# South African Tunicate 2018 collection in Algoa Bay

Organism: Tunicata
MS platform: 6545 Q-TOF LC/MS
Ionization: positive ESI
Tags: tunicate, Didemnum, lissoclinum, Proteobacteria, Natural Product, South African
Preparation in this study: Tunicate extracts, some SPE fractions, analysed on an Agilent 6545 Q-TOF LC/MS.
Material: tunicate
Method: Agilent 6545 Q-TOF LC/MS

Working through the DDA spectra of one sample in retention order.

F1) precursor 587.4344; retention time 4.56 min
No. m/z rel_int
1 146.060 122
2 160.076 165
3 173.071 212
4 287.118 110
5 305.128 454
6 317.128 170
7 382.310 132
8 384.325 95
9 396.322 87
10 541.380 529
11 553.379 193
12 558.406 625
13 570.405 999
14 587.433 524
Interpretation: No annotation.

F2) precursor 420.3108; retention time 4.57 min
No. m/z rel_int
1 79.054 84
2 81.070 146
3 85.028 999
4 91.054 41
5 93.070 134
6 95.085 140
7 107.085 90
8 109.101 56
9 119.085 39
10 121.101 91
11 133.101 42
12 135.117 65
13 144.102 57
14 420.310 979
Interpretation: [M+H]+ of CAR 18:4, C25H41NO4 (rule-based lipid annotation).
Peaks:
- 79.054: C6H7+
- 81.070: C6H9+
- 85.028: C4H5O2+
- 91.054: C7H7+
- 93.070: C7H9+
- 95.085: C7H11+
- 107.085: C8H11+
- 109.101: C8H13+
- 121.101: C9H13+
- 133.101: C10H13+
- 135.117: C10H15+
- 144.102: C7H14NO2+
- 420.310: C25H42NO4+ (precursor)

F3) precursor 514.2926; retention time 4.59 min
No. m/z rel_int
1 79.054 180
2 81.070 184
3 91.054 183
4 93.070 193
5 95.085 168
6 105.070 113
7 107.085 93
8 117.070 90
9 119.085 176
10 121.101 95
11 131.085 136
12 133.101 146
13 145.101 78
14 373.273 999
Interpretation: The ion is C26H45NO7P+. Likely class: Glycerophospholipids.
Peaks:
- 79.054: C6H7+
- 81.070: C6H9+
- 91.054: C7H7+
- 93.070: C7H9+
- 95.085: C7H11+
- 105.070: C8H9+
- 107.085: C8H11+
- 117.070: C9H9+
- 119.085: C9H11+
- 121.101: C9H13+
- 131.085: C10H11+
- 133.101: C10H13+
- 145.101: C11H13+
- 373.273: C24H37O3+

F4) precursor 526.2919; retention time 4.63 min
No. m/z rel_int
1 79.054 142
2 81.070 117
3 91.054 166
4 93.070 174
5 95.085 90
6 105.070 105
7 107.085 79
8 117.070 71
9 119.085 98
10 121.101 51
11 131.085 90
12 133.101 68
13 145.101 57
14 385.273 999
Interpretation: Fragments are those of a lysophosphatidylethanolamine. Mass fits LPE 22:6, C27H44NO7P, as [M+H]+. Double-bond position and branching are not determined.
Peaks:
- 79.054: C6H7+
- 81.070: C6H9+
- 91.054: C7H7+
- 93.070: C7H9+
- 95.085: C7H11+
- 105.070: C8H9+
- 107.085: C8H11+
- 117.070: C9H9+
- 119.085: C9H11+
- 121.101: C9H13+
- 131.085: C10H11+
- 133.101: C10H13+
- 145.101: C11H13+
- 385.273: C25H37O3+

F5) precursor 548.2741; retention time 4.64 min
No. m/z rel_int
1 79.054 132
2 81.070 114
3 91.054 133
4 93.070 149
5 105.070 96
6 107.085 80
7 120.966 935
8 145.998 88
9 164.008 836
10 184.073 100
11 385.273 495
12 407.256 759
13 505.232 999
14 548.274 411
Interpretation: The ion is C27H44NNaO7P+. Likely class: Glycerophospholipids.
Peaks:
- 79.054: C6H7+
- 81.070: C6H9+
- 91.054: C7H7+
- 93.070: C7H9+
- 105.070: C8H9+
- 107.085: C8H11+
- 145.998: C2H6NNaO3P+
- 164.008: C2H8NNaO4P+
- 385.273: C25H37O3+
- 505.232: C25H39NaO7P+ loss of C2H5N
- 548.274: C27H44NNaO7P+ (precursor)

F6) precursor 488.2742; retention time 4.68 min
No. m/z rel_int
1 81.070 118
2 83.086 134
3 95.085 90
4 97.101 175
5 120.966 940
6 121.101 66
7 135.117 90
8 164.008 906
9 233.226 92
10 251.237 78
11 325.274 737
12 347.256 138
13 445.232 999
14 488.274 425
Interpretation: Ion C22H44NNaO7P+, likely [M+Na]+ of C22H44NO7P; structure open. Likely class: Glycerophospholipids.
Peaks:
- 81.070: C6H9+
- 83.086: C6H11+
- 95.085: C7H11+
- 97.101: C7H13+
- 121.101: C9H13+
- 135.117: C10H15+
- 164.008: C2H8NNaO4P+
- 233.226: C17H29+
- 251.237: C17H31O+
- 325.274: C20H37O3+
- 347.256: C20H36NaO3+
- 445.232: C20H39NaO7P+ loss of C2H5N
- 488.274: C22H44NNaO7P+ (precursor)

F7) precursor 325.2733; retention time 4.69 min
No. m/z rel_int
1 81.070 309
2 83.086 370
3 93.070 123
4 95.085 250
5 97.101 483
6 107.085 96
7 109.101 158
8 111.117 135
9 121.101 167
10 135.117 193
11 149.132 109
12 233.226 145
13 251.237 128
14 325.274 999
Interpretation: The ion is C20H37O3+. Likely class: Glycerolipids.
Peaks:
- 81.070: C6H9+
- 83.086: C6H11+
- 93.070: C7H9+
- 95.085: C7H11+
- 97.101: C7H13+
- 107.085: C8H11+
- 109.101: C8H13+
- 111.117: C8H15+
- 121.101: C9H13+
- 135.117: C10H15+
- 149.132: C11H17+
- 233.226: C17H29+ loss of C3H8O3
- 251.237: C17H31O+ loss of C3H6O2
- 325.274: C20H37O3+ (precursor)

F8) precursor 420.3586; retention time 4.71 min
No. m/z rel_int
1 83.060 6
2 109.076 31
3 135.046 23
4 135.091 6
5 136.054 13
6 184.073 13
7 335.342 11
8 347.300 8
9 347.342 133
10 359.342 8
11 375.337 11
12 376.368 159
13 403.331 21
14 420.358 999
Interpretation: Tentative composition C25H46N3O2+.
Peaks:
- 109.076: C6H9N2+
- 335.342: C22H43N2+ loss of C3H3NO2
- 347.342: C23H43N2+ loss of C2H3NO2
- 359.342: C24H43N2+ loss of CH3NO2
- 375.337: C24H43N2O+ loss of CH3NO
- 376.368: C24H46N3+ loss of CO2
- 403.331: C25H43N2O2+ loss of NH3
- 420.358: C25H46N3O2+ (precursor)
